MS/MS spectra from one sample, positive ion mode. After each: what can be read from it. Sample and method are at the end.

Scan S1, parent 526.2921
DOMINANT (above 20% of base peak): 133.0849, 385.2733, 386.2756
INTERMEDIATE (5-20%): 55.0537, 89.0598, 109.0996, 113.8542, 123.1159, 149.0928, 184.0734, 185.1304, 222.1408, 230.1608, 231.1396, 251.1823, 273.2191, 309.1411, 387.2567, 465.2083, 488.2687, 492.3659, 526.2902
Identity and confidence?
Fragments: 385.2733 C25H37O3+, 184.0734 C5H15NO4P+. The ion is C27H45NO7P+. Elutes at 1.6 min.

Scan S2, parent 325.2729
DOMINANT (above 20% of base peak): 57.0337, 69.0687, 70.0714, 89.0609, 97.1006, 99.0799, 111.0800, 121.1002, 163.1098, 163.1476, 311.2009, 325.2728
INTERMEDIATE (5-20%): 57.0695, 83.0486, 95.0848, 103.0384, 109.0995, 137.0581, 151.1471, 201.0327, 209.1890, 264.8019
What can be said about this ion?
The ion is C20H37O3+. Elutes at 1.7 min.

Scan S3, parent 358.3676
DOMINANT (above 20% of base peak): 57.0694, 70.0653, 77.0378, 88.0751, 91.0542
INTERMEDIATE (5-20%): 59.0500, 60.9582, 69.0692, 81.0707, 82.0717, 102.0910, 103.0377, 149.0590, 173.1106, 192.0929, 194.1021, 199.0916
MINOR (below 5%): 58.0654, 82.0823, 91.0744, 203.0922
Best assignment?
Assigned ions: 69.0692 C5H9+, 57.0694 C4H9+. The ion is C22H48NO2+. Elutes at 3.6 min.

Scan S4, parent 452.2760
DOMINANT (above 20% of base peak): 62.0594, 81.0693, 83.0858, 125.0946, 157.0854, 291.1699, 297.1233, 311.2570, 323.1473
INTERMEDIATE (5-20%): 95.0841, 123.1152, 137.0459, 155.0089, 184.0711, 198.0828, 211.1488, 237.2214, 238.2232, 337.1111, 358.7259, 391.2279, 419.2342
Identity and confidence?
The ion is C21H43NO7P+. Elutes at 1.3 min.

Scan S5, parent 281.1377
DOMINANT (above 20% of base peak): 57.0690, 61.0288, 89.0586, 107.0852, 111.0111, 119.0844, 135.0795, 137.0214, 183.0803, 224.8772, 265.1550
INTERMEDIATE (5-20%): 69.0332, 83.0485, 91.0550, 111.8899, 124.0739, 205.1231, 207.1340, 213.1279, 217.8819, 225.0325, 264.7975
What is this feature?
The ion is C15H21O5+. Elutes at 1.2 min.

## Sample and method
Source: Tunicata
Mass spectrometer: 6545 Q-TOF LC/MS
Preparation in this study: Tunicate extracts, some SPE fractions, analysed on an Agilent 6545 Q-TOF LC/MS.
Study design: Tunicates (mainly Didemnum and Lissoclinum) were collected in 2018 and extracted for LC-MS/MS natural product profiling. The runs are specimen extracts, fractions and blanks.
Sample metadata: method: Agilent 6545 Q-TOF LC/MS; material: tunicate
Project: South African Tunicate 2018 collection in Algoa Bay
